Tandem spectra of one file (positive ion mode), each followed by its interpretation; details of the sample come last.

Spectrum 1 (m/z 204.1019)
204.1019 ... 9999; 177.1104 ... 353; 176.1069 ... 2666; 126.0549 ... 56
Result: The ion is C12H14NO2+. Estimated probability 0.99. tR 0.9 min.
Annotated peaks: m/z 204.1019 precursor; m/z 176.1069 C11H14NO+ (CO lost)

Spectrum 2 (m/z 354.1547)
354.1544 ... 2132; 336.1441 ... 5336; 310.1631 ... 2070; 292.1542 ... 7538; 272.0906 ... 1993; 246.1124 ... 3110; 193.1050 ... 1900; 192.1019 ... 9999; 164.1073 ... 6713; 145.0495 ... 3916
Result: Likely formula C17H23NO7 ([M+H]+, ion C17H24NO7+). Estimated probability 0.97. tR 0.6 min.
Annotated peaks: m/z 354.1544 precursor; m/z 336.1441 C17H22NO6+ (H2O lost); m/z 292.1542 C16H22NO4+ (CH2O3 lost); m/z 272.0906 C15H14NO4+ (C2H10O3 lost); m/z 246.1124 C14H16NO3+ (C3H8O4 lost); m/z 192.1019 C11H14NO2+ (C6H10O5 lost); m/z 164.1073 C10H14NO+ (C7H10O6 lost); m/z 145.0495 C6H9O4+

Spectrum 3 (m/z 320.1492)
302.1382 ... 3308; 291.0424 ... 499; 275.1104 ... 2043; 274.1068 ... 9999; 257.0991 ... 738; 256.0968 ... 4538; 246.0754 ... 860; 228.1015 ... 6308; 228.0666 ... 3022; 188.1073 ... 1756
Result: Likely formula C17H21NO5 ([M+H]+, ion C17H22NO5+). Estimated probability 0.89. tR 0.7 min.
Annotated peaks: m/z 302.1382 C17H20NO4+ (H2O lost); m/z 274.1068 C15H16NO4+ (C2H6O lost); m/z 256.0968 C15H14NO3+ (C2H8O2 lost); m/z 246.0754 C13H12NO4+ (C4H10O lost); m/z 228.1015 C14H14NO2+ (C3H8O3 lost); m/z 188.1073 C12H14NO+ (C5H8O4 lost)

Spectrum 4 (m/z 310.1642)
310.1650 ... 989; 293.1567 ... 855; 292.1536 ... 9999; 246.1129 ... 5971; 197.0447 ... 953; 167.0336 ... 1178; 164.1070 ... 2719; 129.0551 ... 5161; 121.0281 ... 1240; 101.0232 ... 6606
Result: The ion is C16H24NO5+. Estimated probability 0.99. tR 1.4 min.
Annotated peaks: m/z 310.1650 precursor; m/z 292.1536 C16H22NO4+ (H2O lost); m/z 246.1129 C14H16NO3+ (C2H8O2 lost); m/z 197.0447 C9H9O5+ (C7H15N lost); m/z 167.0336 C8H7O4+ (C8H17NO lost); m/z 164.1070 C10H14NO+ (C6H10O4 lost); m/z 129.0551 C6H9O3+ (C10H15NO2 lost); m/z 121.0281 C7H5O2+ (C9H19NO3 lost); m/z 101.0232 C4H5O3+

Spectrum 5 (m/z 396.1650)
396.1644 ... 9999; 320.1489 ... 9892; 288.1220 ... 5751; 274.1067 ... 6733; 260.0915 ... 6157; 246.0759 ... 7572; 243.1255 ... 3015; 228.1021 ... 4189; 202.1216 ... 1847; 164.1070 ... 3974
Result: Ion formula probably C19H26NO8+. Estimated probability 0.65. tR 0.5 min.
Annotated peaks: m/z 396.1644 precursor; m/z 320.1489 C17H22NO5+ (C2H4O3 lost); m/z 288.1220 C16H18NO4+ (C3H8O4 lost); m/z 274.1067 C15H16NO4+ (C4H10O4 lost); m/z 260.0915 C14H14NO4+ (C5H12O4 lost); m/z 246.0759 C13H12NO4+ (C6H14O4 lost); m/z 243.1255 C15H17NO2+•; m/z 228.1021 C14H14NO2+ (C5H12O6 lost); m/z 202.1216 C13H16NO+ (C6H10O7 lost); m/z 164.1070 C10H14NO+

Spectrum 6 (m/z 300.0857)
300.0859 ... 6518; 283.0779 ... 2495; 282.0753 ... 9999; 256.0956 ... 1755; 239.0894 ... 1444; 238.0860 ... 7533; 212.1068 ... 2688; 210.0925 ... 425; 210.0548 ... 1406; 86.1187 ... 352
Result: The ion is C16H14NO5+. Estimated probability 0.96. tR 0.8 min.
Annotated peaks: m/z 300.0859 precursor; m/z 282.0753 C16H12NO4+ (H2O lost); m/z 256.0956 C15H14NO3+ (CO2 lost); m/z 238.0860 C15H12NO2+ (CH2O3 lost); m/z 212.1068 C14H14NO+ (C2O4 lost); m/z 210.0548 C13H8NO2+ (C3H6O3 lost)

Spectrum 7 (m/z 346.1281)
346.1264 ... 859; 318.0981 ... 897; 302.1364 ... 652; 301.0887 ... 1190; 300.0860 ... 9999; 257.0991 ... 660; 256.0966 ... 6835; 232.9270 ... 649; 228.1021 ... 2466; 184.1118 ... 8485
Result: Ion formula probably C18H20NO6+. Estimated probability 0.85. tR 0.8 min.
Annotated peaks: m/z 346.1264 precursor; m/z 318.0981 C16H16NO6+ (C2H4 lost); m/z 300.0860 C16H14NO5+ (C2H6O lost); m/z 256.0966 C15H14NO3+ (C3H6O3 lost); m/z 228.1021 C14H14NO2+ (C4H6O4 lost); m/z 184.1118 C13H14N+ (C5H6O6 lost)

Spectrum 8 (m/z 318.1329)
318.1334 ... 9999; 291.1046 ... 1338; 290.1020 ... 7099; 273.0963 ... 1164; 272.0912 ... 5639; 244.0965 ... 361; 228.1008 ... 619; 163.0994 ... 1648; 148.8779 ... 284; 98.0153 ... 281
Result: Likely formula C17H19NO5 ([M+H]+, ion C17H20NO5+). Estimated probability 0.88. tR 0.8 min.
Annotated peaks: m/z 318.1334 precursor; m/z 290.1020 C15H16NO5+ (C2H4 lost); m/z 272.0912 C15H14NO4+ (C2H6O lost); m/z 244.0965 C14H14NO3+ (C3H6O2 lost); m/z 228.1008 C14H14NO2+ (C3H6O3 lost); m/z 163.0994 C10H13NO+•

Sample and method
Organism: Mus musculus
Acquired on: Q Exactive
Study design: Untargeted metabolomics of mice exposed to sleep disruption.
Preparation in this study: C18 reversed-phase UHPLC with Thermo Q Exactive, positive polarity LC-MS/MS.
Material: standard mix
Run type: standard
Method: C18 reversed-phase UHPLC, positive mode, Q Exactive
Strain: C57BL/6N
Data set: ONR MouseStudy
MassIVE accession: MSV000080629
